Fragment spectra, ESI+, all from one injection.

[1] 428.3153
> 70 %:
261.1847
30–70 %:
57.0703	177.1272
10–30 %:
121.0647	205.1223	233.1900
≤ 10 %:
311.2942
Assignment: C27H42NO3+; most likely C27H38O3 as [M+NH4]+. No structure assigned. Class: Benzene and substituted derivatives. Eluted at 6.6 min.
Peaks:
m/z 261.1847 C17H25O2+
m/z 233.1900 C16H25O+
m/z 205.1223 C13H17O2+
m/z 177.1272 C12H17O+
m/z 121.0647 C8H9O+
m/z 57.0703 C4H9+

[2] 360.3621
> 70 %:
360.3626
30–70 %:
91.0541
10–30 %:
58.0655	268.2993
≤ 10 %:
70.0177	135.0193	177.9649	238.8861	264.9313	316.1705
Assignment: [M]+ of C25H46N: Cetalkonium, CCCCCCCCCCCCCCCC[N+](C)(C)Cc1ccccc1, or an isomer much like it. Eluted at 6.6 min.
Peaks:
m/z 360.3626 C25H46N+ precursor
m/z 268.2993 C18H38N+ (C7H8 lost)
m/z 91.0541 C7H7+
m/z 58.0655 C3H8N+
Candidates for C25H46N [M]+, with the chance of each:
Cetalkonium, CCCCCCCCCCCCCCCC[N+](C)(C)Cc1ccccc1 (0.95)
not listed (0.05)

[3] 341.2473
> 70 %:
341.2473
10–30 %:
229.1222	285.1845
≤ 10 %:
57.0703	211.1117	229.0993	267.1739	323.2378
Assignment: Ion formula C23H33O2+; adduct and structure open. Eluted at 6.7 min.
Peaks:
m/z 341.2473 C23H33O2+ precursor
m/z 323.2378 C23H31O+ (H2O lost)
m/z 285.1845 C19H25O2+ (C4H8 lost)
m/z 267.1739 C19H23O+ (C4H10O lost)
m/z 229.1222 C15H17O2+
m/z 211.1117 C15H15O+
m/z 57.0703 C4H9+

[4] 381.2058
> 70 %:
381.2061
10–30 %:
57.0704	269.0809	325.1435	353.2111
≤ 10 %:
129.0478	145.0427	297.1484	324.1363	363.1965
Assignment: Ion formula C24H29O4+; adduct and structure open. Eluted at 6.5 min.
Peaks:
m/z 381.2061 C24H29O4+ precursor
m/z 363.1965 C24H27O3+ (H2O lost)
m/z 353.2111 C23H29O3+ (CO lost)
m/z 325.1435 C20H21O4+ (C4H8 lost)
m/z 324.1363 C20H20O4+•
m/z 297.1484 C19H21O3+ (C5H8O lost)
m/z 269.0809 C16H13O4+
m/z 57.0704 C4H9+

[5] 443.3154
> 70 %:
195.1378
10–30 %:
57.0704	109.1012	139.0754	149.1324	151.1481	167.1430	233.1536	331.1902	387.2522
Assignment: Precursor ion composition C28H43O4+; no structure assigned. Eluted at 7.0 min.
Peaks:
m/z 387.2522 C24H35O4+ (C4H8 lost)
m/z 331.1902 C20H27O4+
m/z 233.1536 C15H21O2+
m/z 195.1378 C12H19O2+
m/z 167.1430 C11H19O+
m/z 151.1481 C11H19+
m/z 149.1324 C11H17+
m/z 139.0754 C8H11O2+
m/z 109.1012 C8H13+
m/z 57.0704 C4H9+

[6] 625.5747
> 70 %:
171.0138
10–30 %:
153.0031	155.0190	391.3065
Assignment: No annotation. Eluted at 6.7 min.

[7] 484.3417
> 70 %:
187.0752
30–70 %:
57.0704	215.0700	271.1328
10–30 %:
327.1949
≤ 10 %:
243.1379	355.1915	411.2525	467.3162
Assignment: Level 4: C30H46NO4+. Eluted at 7.0 min.
Peaks:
m/z 467.3162 C30H43O4+ (NH3 lost)
m/z 411.2525 C26H35O4+ (C4H11N lost)
m/z 355.1915 C22H27O4+
m/z 327.1949 C21H27O3+
m/z 271.1328 C17H19O3+
m/z 243.1379 C16H19O2+
m/z 215.0700 C13H11O3+
m/z 187.0752 C12H11O2+
m/z 57.0704 C4H9+

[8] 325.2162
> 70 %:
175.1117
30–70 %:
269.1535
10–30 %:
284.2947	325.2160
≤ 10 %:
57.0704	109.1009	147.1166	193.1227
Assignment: Ion formula C22H29O2+; adduct and structure open. Eluted at 6.6 min.
Peaks:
m/z 325.2160 C22H29O2+ precursor
m/z 269.1535 C18H21O2+ (C4H8 lost)
m/z 193.1227 C12H17O2+
m/z 175.1117 C12H15O+
m/z 147.1166 C11H15+
m/z 109.1009 C8H13+
m/z 57.0704 C4H9+

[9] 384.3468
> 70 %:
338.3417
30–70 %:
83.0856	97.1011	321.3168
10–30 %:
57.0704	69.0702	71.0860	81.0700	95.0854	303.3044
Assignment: C23H46NO3+; most likely C23H45NO3 as [M+H]+. No structure assigned. Eluted at 6.8 min.
Peaks:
m/z 338.3417 C22H44NO+ (CH2O2 lost)
m/z 303.3044 C22H39+ (CH7NO3 lost)
m/z 97.1011 C7H13+
m/z 95.0854 C7H11+
m/z 83.0856 C6H11+
m/z 81.0700 C6H9+
m/z 71.0860 C5H11+
m/z 69.0702 C5H9+
m/z 57.0704 C4H9+
Candidates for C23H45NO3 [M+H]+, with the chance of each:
23-amino-23-oxotricosanoic acid, NC(=O)CCCCCCCCCCCCCCCCCCCCCC(=O)O (0.14)
not listed (0.86)

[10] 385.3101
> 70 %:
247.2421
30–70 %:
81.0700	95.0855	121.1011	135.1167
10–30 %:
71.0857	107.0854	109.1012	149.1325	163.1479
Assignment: Tentative composition C26H41O2+. Eluted at 6.6 min.
Peaks:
m/z 247.2421 C18H31+
m/z 163.1479 C12H19+
m/z 149.1325 C11H17+
m/z 135.1167 C10H15+
m/z 121.1011 C9H13+
m/z 109.1012 C8H13+
m/z 107.0854 C8H11+
m/z 95.0855 C7H11+
m/z 81.0700 C6H9+
m/z 71.0857 C5H11+

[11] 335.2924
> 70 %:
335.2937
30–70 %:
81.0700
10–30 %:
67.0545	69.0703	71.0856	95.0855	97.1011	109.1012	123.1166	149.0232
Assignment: Ion formula C22H39O2+; adduct and structure open. Eluted at 6.5 min.
Peaks:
m/z 335.2937 C22H39O2+ precursor
m/z 123.1166 C9H15+
m/z 109.1012 C8H13+
m/z 97.1011 C7H13+
m/z 95.0855 C7H11+
m/z 81.0700 C6H9+
m/z 71.0856 C5H11+
m/z 69.0703 C5H9+
m/z 67.0545 C5H7+

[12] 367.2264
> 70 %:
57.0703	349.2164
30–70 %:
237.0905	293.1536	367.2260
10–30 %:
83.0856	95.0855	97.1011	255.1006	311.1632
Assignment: Ion formula C24H31O3+; adduct and structure open. Eluted at 6.8 min.
Peaks:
m/z 367.2260 C24H31O3+ precursor
m/z 349.2164 C24H29O2+ (H2O lost)
m/z 311.1632 C20H23O3+ (C4H8 lost)
m/z 293.1536 C20H21O2+ (C4H10O lost)
m/z 255.1006 C16H15O3+
m/z 237.0905 C16H13O2+
m/z 97.1011 C7H13+
m/z 95.0855 C7H11+
m/z 83.0856 C6H11+
m/z 57.0703 C4H9+

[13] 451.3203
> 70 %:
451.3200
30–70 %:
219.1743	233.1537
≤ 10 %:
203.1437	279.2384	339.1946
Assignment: Tentative composition C30H43O3+. Eluted at 6.9 min.
Peaks:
m/z 451.3200 C30H43O3+ precursor
m/z 339.1946 C22H27O3+
m/z 233.1537 C15H21O2+
m/z 219.1743 C15H23O+
m/z 203.1437 C14H19O+

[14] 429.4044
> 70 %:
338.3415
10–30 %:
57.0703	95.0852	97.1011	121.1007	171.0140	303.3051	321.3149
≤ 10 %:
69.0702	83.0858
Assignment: Ion formula C25H53N2O3+; adduct and structure open. Eluted at 6.8 min.
Peaks:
m/z 338.3415 C22H44NO+ (C3H9NO2 lost)
m/z 321.3149 C22H41O+
m/z 303.3051 C22H39+
m/z 121.1007 C9H13+
m/z 97.1011 C7H13+
m/z 95.0852 C7H11+
m/z 83.0858 C6H11+
m/z 69.0702 C5H9+
m/z 57.0703 C4H9+

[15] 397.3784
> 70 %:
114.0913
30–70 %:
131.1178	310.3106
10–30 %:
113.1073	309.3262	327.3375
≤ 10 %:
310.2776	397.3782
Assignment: C24H49N2O2+; most likely C24H48N2O2 as [M+H]+. No structure assigned. Class: Fatty Acyls. Eluted at 6.8 min.
Peaks:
m/z 397.3782 C24H49N2O2+ precursor
m/z 327.3375 C20H43N2O+ (C4H6O lost)
m/z 310.3106 C20H40NO+ (C4H9NO lost)
m/z 309.3262 C20H41N2+ (C4H8O2 lost)
m/z 131.1178 C6H15N2O+
m/z 114.0913 C6H12NO+
m/z 113.1073 C6H13N2+

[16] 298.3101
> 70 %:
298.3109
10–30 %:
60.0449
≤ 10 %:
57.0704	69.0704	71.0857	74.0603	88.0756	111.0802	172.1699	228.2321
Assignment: C19H40NO+; most likely C19H39NO as [M+H]+. No structure assigned. Class: Fatty Acyls. Eluted at 6.7 min.
Peaks:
m/z 298.3109 C19H40NO+ precursor
m/z 228.2321 C14H30NO+ (C5H10 lost)
m/z 172.1699 C10H22NO+
m/z 111.0802 C7H11O+
m/z 88.0756 C4H10NO+
m/z 74.0603 C3H8NO+
m/z 71.0857 C5H11+
m/z 69.0704 C5H9+
m/z 60.0449 C2H6NO+
m/z 57.0704 C4H9+
Candidates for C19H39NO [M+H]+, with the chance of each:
amylamine-C14:0, CCCCCCCCCCCCCC(=O)NCCCCC (0.19)
N-nonyldecanamide, CCCCCCCCCNC(=O)CCCCCCCCC (0.05)
N-heptadecylacetamide, CCCCCCCCCCCCCCCCCNC(C)=O (0.04)
N-(7-methyloctyl)decanamide, CCCCCCCCCC(=O)NCCCCCCC(C)C (0.04)
not listed (0.68)

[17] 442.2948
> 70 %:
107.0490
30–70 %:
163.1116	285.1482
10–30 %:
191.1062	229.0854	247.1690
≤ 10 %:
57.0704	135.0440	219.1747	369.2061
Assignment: C27H40NO4+; most likely C27H36O4 as [M+NH4]+. No structure assigned. Class: Benzene and substituted derivatives. Eluted at 6.6 min.
Peaks:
m/z 369.2061 C23H29O4+ (C4H11N lost)
m/z 285.1482 C18H21O3+
m/z 247.1690 C16H23O2+
m/z 229.0854 C14H13O3+
m/z 219.1747 C15H23O+
m/z 191.1062 C12H15O2+
m/z 163.1116 C11H15O+
m/z 135.0440 C8H7O2+
m/z 107.0490 C7H7O+
m/z 57.0704 C4H9+

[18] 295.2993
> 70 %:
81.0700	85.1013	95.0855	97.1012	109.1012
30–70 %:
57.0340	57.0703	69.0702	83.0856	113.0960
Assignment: Ion formula C20H39O+; adduct and structure open. Eluted at 6.5 min.
Peaks:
m/z 113.0960 C7H13O+
m/z 109.1012 C8H13+
m/z 97.1012 C7H13+
m/z 95.0855 C7H11+
m/z 85.1013 C6H13+
m/z 83.0856 C6H11+
m/z 81.0700 C6H9+
m/z 69.0702 C5H9+
m/z 57.0703 C4H9+
m/z 57.0340 C3H5O+

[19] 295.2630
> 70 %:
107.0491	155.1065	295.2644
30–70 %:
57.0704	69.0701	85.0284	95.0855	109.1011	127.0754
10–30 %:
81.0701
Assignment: Ion formula C19H35O2+; adduct and structure open. Eluted at 6.6 min.
Peaks:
m/z 295.2644 C19H35O2+ precursor
m/z 155.1065 C9H15O2+
m/z 127.0754 C7H11O2+
m/z 109.1011 C8H13+
m/z 107.0491 C7H7O+
m/z 95.0855 C7H11+
m/z 85.0284 C4H5O2+
m/z 81.0701 C6H9+
m/z 69.0701 C5H9+
m/z 57.0704 C4H9+

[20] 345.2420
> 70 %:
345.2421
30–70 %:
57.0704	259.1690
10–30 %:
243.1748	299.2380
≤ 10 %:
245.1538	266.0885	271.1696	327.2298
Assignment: Ion formula C22H33O3+; adduct and structure open. Eluted at 6.8 min.
Peaks:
m/z 345.2421 C22H33O3+ precursor
m/z 271.1696 C18H23O2+ (C4H10O lost)
m/z 259.1690 C17H23O2+ (C5H10O lost)
m/z 245.1538 C16H21O2+
m/z 243.1748 C17H23O+
m/z 57.0704 C4H9+

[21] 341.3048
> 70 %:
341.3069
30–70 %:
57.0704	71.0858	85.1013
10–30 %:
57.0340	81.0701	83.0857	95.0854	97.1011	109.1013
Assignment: Ion formula C21H41O3+; adduct and structure open. Eluted at 6.8 min.
Peaks:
m/z 341.3069 C21H41O3+ precursor
m/z 109.1013 C8H13+
m/z 97.1011 C7H13+
m/z 95.0854 C7H11+
m/z 85.1013 C6H13+
m/z 83.0857 C6H11+
m/z 81.0701 C6H9+
m/z 71.0858 C5H11+
m/z 57.0704 C4H9+
m/z 57.0340 C3H5O+

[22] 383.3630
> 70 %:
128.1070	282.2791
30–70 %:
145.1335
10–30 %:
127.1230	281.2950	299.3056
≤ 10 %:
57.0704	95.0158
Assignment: C23H47N2O2+; most likely C23H46N2O2 as [M+H]+. No structure assigned. Eluted at 6.5 min.
Peaks:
m/z 299.3056 C18H39N2O+ (C5H8O lost)
m/z 282.2791 C18H36NO+
m/z 281.2950 C18H37N2+
m/z 145.1335 C7H17N2O+
m/z 128.1070 C7H14NO+
m/z 127.1230 C7H15N2+
m/z 57.0704 C4H9+

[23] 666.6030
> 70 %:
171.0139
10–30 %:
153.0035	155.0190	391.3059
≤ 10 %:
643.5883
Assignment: Unknown. Eluted at 6.9 min.

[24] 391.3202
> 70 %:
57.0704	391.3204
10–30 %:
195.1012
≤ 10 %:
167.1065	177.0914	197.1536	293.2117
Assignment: Ion formula C25H43O3+; adduct and structure open. Eluted at 7.0 min.
Peaks:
m/z 391.3204 C25H43O3+ precursor
m/z 293.2117 C18H29O3+ (C7H14 lost)
m/z 197.1536 C12H21O2+
m/z 195.1012 C11H15O3+
m/z 177.0914 C11H13O2+
m/z 167.1065 C10H15O2+
m/z 57.0704 C4H9+
Candidates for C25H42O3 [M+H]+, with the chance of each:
(3,5-ditert-butyl-4-hydroxyphenyl) undecanoate, CCCCCCCCCCC(=O)Oc1cc(C(C)(C)C)c(O)c(C(C)(C)C)c1 (0.04)
(3,5-ditert-butyl-4-hydroxyphenyl) 9-methyldecanoate, CC(C)CCCCCCCC(=O)Oc1cc(C(C)(C)C)c(O)c(C(C)(C)C)c1 (0.04)
(3,5-ditert-butyl-4-hydroxyphenyl) 2-methyldecanoate, CCCCCCCCC(C)C(=O)Oc1cc(C(C)(C)C)c(O)c(C(C)(C)C)c1 (0.04)
not listed (0.88)

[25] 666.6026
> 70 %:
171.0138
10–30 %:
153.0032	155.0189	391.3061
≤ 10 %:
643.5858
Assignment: Unknown. Eluted at 6.6 min.

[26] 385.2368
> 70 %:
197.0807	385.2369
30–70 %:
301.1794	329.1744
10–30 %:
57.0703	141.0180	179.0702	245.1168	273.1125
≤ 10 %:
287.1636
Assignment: Ion formula C24H33O4+; adduct and structure open. Eluted at 6.7 min.
Peaks:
m/z 385.2369 C24H33O4+ precursor
m/z 329.1744 C20H25O4+ (C4H8 lost)
m/z 301.1794 C19H25O3+ (C5H8O lost)
m/z 287.1636 C18H23O3+ (C6H10O lost)
m/z 273.1125 C16H17O4+
m/z 245.1168 C15H17O3+
m/z 197.0807 C10H13O4+
m/z 179.0702 C10H11O3+
m/z 141.0180 C6H5O4+
m/z 57.0703 C4H9+

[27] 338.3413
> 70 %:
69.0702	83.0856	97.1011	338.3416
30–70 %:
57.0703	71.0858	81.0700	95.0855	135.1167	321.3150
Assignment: Ion formula C22H44NO+; adduct and structure open. Class: Fatty Acyls. Eluted at 6.8 min.
Peaks:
m/z 338.3416 C22H44NO+ precursor
m/z 321.3150 C22H41O+ (NH3 lost)
m/z 135.1167 C10H15+
m/z 97.1011 C7H13+
m/z 95.0855 C7H11+
m/z 83.0856 C6H11+
m/z 81.0700 C6H9+
m/z 71.0858 C5H11+
m/z 69.0702 C5H9+
m/z 57.0703 C4H9+

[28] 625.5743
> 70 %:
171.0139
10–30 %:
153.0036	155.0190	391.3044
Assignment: No confident match or formula. Eluted at 7.0 min.

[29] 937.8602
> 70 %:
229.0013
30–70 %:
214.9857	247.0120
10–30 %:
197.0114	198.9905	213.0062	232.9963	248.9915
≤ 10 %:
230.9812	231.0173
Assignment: Unassigned. Eluted at 6.7 min.

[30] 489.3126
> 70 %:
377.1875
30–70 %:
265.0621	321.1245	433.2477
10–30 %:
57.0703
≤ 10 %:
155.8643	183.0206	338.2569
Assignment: C29H46O4P+; most likely C29H45O4P as [M+H]+. No structure assigned. Eluted at 6.9 min.
Peaks:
m/z 377.1875 C21H30O4P+
m/z 321.1245 C17H22O4P+
m/z 265.0621 C13H14O4P+
m/z 183.0206 C8H8O3P+
m/z 57.0703 C4H9+
Candidates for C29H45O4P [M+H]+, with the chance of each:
bis(2,4-ditert-butylphenyl) methyl phosphate, COP(=O)(Oc1ccc(C(C)(C)C)cc1C(C)(C)C)Oc1ccc(C(C)(C)C)cc1C(C)(C)C (0.30)
Cc1cc(C(C)(C)C)c(OP(=O)(O)Oc2ccc(C(C)(C)C)cc2C(C)(C)C)c(C(C)(C)C)c1 (in silico) (0.08)
not listed (0.62)

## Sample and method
Instrument: Q Exactive
Run type: blank
Title: Bacteriophage
